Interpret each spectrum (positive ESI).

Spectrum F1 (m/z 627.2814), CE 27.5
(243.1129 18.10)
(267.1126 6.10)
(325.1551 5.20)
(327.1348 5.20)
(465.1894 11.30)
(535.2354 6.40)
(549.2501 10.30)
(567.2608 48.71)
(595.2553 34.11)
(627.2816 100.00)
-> Likely formula C35H38N4O7 ([M+H]+, ion C35H39N4O7+). Estimated probability 0.98.
Peak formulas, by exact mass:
  627.2816 precursor
  595.2553 C34H35N4O6+ loss of CH4O
  567.2608 C33H35N4O5+ loss of C2H4O2
  549.2501 C33H33N4O4+ loss of C2H6O3
  535.2354 C32H31N4O4+ loss of C3H8O3
  465.1894 C25H27N3O6+•
  327.1348 C18H19N2O4+
  325.1551 C19H21N2O3+
  267.1126 C16H15N2O2+
  243.1129 C14H15N2O2+
Chance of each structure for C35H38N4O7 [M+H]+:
  C=CC1=C(C)C(=CC2=NC(=C3c4[nH]c(Cc5[nH]c(C=O)c(C)c5CC)c(C)c4C(=O)C3C(=O)OC)C(CCC(=O)O)C2C)NC1=O 0.11
  other 0.89

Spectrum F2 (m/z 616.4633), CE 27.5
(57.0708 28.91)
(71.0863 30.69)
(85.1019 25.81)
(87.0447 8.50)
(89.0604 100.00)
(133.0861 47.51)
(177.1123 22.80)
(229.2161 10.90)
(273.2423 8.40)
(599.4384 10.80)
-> Likely formula C30H62O11 ([M+NH4]+, ion C30H66NO11+). Estimated probability 0.97.
Peak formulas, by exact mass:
  599.4384 C30H63O11+ loss of NH3
  273.2423 C16H33O3+
  229.2161 C14H29O2+
  177.1123 C8H17O4+
  133.0861 C6H13O3+
  89.0604 C4H9O2+
  87.0447 C4H7O2+
  85.1019 C6H13+
  71.0863 C5H11+
  57.0708 C4H9+
Chance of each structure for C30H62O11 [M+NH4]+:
  CCCCCCCCCCOCCOCCOCCOCCOCCOCCOCCOCCOCCOCCO 0.46
  other 0.54

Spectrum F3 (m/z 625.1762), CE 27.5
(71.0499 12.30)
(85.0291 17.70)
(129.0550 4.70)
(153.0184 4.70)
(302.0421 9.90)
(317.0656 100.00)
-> Composition C28H33O16+; not identified further. Estimated probability 1.00.
Peak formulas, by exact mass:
  317.0656 C16H13O7+
  153.0184 C7H5O4+
  129.0550 C6H9O3+
  85.0291 C4H5O2+
  71.0499 C4H7O+

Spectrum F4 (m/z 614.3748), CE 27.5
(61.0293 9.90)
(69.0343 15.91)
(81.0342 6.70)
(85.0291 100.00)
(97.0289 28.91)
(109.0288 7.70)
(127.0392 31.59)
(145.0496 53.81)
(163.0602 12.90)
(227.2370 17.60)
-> Likely formula C28H52O13 ([M+NH4]+, ion C28H56NO13+). Estimated probability 0.96.
Peak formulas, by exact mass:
  227.2370 C15H31O+
  163.0602 C6H11O5+
  145.0496 C6H9O4+
  127.0392 C6H7O3+
  109.0288 C6H5O2+
  97.0289 C5H5O2+
  85.0291 C4H5O2+
  81.0342 C5H5O+
  69.0343 C4H5O+
  61.0293 C2H5O2+

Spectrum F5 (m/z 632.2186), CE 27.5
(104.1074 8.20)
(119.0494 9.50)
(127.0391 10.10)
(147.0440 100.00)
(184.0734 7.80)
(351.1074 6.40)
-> Composition C27H38NO16+; not identified further. Estimated probability 1.00.
Peak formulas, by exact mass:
  351.1074 C17H19O8+
  147.0440 C9H7O2+
  127.0391 C6H7O3+
  119.0494 C8H7O+

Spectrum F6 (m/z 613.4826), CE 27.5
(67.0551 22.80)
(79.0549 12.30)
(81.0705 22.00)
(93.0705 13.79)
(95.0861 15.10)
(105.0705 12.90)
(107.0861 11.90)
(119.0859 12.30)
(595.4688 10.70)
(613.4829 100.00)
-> Likely formula C39H64O5 ([M+H]+, ion C39H65O5+). Estimated probability 0.95.
Peak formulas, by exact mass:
  613.4829 precursor
  119.0859 C9H11+
  107.0861 C8H11+
  105.0705 C8H9+
  95.0861 C7H11+
  93.0705 C7H9+
  81.0705 C6H9+
  79.0549 C6H7+
  67.0551 C5H7+

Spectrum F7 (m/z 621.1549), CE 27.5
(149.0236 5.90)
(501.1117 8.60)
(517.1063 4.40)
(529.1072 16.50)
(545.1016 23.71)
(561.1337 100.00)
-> No confident match or formula.

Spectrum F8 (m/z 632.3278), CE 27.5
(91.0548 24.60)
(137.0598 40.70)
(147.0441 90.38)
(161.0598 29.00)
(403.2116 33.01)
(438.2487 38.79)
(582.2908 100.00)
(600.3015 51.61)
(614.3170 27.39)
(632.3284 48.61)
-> Best ion formula, uncertain: C30H50NO13+. Estimated probability 0.76.
Peak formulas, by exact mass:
  632.3284 precursor
  614.3170 C30H48NO12+ loss of H2O
  600.3015 C29H46NO12+ loss of CH4O
  582.2908 C29H44NO11+ loss of CH6O2
  438.2487 C23H36NO7+
  161.0598 C10H9O2+
  147.0441 C9H7O2+
  137.0598 C8H9O2+
  91.0548 C7H7+

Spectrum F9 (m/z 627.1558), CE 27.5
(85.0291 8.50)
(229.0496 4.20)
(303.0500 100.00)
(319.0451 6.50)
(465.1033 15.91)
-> [M+H]+ of C27H30O17: Quercetin 3-O-sophoroside, O=c1c(OC2OC(CO)C(O)C(O)C2OC2OC(CO)C(O)C(O)C2O)c(-c2ccc(O)c(O)c2)oc2cc(O)cc(O)c12, or an isomer much like it. Likely class: Flavonoids. Estimated probability 0.96.
Peak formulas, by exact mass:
  465.1033 C21H21O12+
  319.0451 C15H11O8+
  303.0500 C15H11O7+
  229.0496 C13H9O4+
  85.0291 C4H5O2+
Chance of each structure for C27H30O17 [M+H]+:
  q-Gal-glu, O=c1c(OC2OC(CO)C(O)C(O)C2O)c(-c2ccc(O)c(O)c2)oc2cc(OC3OC(CO)C(O)C(O)C3O)cc(O)c12 0.24
  Quercetin 3-gentiobioside, O=c1c(OC2OC(COC3OC(CO)C(O)C(O)C3O)C(O)C(O)C2O)c(-c2ccc(O)c(O)c2)oc2cc(O)cc(O)c12 0.07
  Quercetin 3-O-sophoroside, O=c1c(OC2OC(CO)C(O)C(O)C2OC2OC(CO)C(O)C(O)C2O)c(-c2ccc(O)c(O)c2)oc2cc(O)cc(O)c12 0.07
  Quercetin-3,4'-O-di-beta-glucoside, O=c1c(OC2OC(CO)C(O)C(O)C2O)c(-c2ccc(OC3OC(CO)C(O)C(O)C3O)c(O)c2)oc2cc(O)cc(O)c12 0.04
  Quercetin 3-beta-laminaribioside, O=c1c(OC2OC(CO)C(O)C(OC3OC(CO)C(O)C(O)C3O)C2O)c(-c2ccc(O)c(O)c2)oc2cc(O)cc(O)c12 0.04
  other 0.54

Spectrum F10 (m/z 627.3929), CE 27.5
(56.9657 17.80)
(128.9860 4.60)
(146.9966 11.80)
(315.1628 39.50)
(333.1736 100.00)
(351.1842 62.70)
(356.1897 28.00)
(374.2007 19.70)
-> No confident match or formula.

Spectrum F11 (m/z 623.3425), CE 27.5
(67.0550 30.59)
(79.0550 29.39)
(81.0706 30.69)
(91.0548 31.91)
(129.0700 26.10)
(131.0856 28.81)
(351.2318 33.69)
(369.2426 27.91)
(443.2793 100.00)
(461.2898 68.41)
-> Composition C33H51O11+; not identified further. Estimated probability 0.97.
Peak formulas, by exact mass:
  461.2898 C27H41O6+
  443.2793 C27H39O5+
  369.2426 C24H33O3+
  351.2318 C24H31O2+
  131.0856 C10H11+
  129.0700 C10H9+
  91.0548 C7H7+
  81.0706 C6H9+
  79.0550 C6H7+
  67.0550 C5H7+

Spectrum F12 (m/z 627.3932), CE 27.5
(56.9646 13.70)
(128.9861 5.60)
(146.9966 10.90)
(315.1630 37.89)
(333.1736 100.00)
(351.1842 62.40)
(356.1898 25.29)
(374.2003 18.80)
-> Unknown.

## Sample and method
Source given for the study: Musa balbisiana
Mass spectrometer: Q Exactive
Dataset: Reference metabolome of Musa balbisiana, several tissues, redundant spectra removed
